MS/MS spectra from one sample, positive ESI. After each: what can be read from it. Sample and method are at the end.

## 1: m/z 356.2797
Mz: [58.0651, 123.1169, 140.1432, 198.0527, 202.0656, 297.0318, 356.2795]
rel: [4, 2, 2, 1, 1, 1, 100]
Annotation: C20H38NO4+; most likely C20H37NO4 as [M+H]+. No structure assigned. Observed at 1.8 min. CE 23.
Annotated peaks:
356.2795 = C20H38NO4+ precursor
140.1432 = C9H18N+
123.1169 = C9H15+
58.0651 = C3H8N+

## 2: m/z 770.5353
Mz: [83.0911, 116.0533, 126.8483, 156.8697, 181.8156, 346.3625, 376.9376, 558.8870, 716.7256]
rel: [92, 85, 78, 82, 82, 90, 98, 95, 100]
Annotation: No annotation. Observed at 1.8 min. CE 23.

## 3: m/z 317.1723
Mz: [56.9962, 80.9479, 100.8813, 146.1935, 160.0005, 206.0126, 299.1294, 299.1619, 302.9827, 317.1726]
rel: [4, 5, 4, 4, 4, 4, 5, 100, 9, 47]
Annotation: Composition C17H26NaO4+; not identified further. This ion alone may not settle the call. Observed at 1.9 min. CE 23.
Annotated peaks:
317.1726 = C17H26NaO4+ precursor
299.1619 = C17H24NaO3+ (loss of H2O)

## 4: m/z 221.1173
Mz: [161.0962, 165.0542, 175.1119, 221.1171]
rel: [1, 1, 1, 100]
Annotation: Composition C13H17O3+; not identified further. Observed at 1.9 min. CE 23.
Annotated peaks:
221.1171 = C13H17O3+ precursor
175.1119 = C12H15O+ (loss of CH2O2)
165.0542 = C9H9O3+ (loss of C4H8)
161.0962 = C11H13O+ (loss of C2H4O2)

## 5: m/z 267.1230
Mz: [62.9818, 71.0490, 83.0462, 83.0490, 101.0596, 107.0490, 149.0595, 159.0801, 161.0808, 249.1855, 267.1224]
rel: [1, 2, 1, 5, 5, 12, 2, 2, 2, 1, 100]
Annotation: Composition C14H19O5+; not identified further. Observed at 2.0 min. CE 23.
Annotated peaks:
267.1224 = C14H19O5+ precursor
161.0808 = C7H13O4+ (loss of C7H6O)
159.0801 = C11H11O+ (loss of C3H8O4)
149.0595 = C9H9O2+ (loss of C5H10O3)
107.0490 = C7H7O+ (loss of C7H12O4)
101.0596 = C5H9O2+ (loss of C9H10O3)
83.0490 = C5H7O+ (loss of C9H12O4)
71.0490 = C4H7O+ (loss of C10H12O4)

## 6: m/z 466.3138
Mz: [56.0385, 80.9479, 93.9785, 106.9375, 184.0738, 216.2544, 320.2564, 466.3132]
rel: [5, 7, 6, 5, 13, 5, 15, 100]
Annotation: Unassigned. Observed at 2.3 min. CE 23.

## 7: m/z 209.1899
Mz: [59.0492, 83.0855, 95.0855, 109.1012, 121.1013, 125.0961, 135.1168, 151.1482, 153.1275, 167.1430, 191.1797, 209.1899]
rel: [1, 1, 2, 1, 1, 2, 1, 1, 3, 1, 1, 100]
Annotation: Composition C14H25O+; not identified further. Observed at 2.4 min. CE 23.
Candidates, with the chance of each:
2,4,7,9-Tetramethyl-5-decyne-4,7-diol, CC(C)CC(C)(O)C#CC(C)(O)CC(C)C as [M+H-H2O]+ 0.30
1,3a,7,7,7a-pentamethyl-3,4,5,6-tetrahydro-1H-inden-2-one, CC1C(=O)CC2(C)CCCC(C)(C)C12C as [M+H]+ 0.06
2-hexyl-4,4-dimethylcyclohex-2-en-1-one, CCCCCCC1=CC(C)(C)CCC1=O as [M+H]+ 0.03
3-hexyl-5,5-dimethylcyclohex-2-en-1-one, CCCCCCC1=CC(=O)CC(C)(C)C1 as [M+H]+ 0.03
other 0.58
Annotated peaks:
209.1899 = C14H25O+ precursor
191.1797 = C14H23+ (loss of H2O)
167.1430 = C11H19O+ (loss of C3H6)
153.1275 = C10H17O+ (loss of C4H8)
151.1482 = C11H19+ (loss of C3H6O)
135.1168 = C10H15+ (loss of C4H10O)
125.0961 = C8H13O+ (loss of C6H12)
121.1013 = C9H13+ (loss of C5H12O)
109.1012 = C8H13+ (loss of C6H12O)
95.0855 = C7H11+ (loss of C7H14O)
83.0855 = C6H11+ (loss of C8H14O)
59.0492 = C3H7O+ (loss of C11H18)

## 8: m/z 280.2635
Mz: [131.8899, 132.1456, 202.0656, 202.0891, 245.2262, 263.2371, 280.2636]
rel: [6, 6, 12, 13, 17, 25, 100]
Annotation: Composition C18H34NO+; not identified further. Observed at 2.6 min. CE 23.
Annotated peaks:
280.2636 = C18H34NO+ precursor
263.2371 = C18H31O+ (loss of NH3)
245.2262 = C18H29+ (loss of H2O + NH3)

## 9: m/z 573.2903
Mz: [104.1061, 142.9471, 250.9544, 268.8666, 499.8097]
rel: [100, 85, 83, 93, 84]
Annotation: Unassigned. Observed at 2.6 min. CE 23.

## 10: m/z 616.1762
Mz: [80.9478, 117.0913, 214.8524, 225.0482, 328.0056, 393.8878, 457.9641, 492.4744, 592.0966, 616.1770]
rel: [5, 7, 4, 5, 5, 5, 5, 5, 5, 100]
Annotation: No confident match or formula. Observed at 2.8 min. CE 23.

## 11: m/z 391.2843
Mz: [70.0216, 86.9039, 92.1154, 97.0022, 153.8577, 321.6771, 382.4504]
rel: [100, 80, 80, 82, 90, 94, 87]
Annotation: No annotation. Observed at 2.8 min. CE 23.

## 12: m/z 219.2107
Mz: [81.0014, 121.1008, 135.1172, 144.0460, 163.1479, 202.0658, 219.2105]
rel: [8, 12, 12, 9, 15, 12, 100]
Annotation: Composition C16H27+; not identified further. Observed at 2.9 min. CE 23.
Annotated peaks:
219.2105 = C16H27+ precursor
163.1479 = C12H19+ (loss of C4H8)
135.1172 = C10H15+ (loss of C6H12)
121.1008 = C9H13+ (loss of C7H14)

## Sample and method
Sample origin: Homo sapiens
Acquired on: Thermo Orbitrap Exploris 240
Sample: material: cultured fibroblast cells; treatment: mock infection; time: 72 hours post infection; strain: HFF-hTERT fibroblasts; sample source: Primary human fibroblast cells (HFF)
Data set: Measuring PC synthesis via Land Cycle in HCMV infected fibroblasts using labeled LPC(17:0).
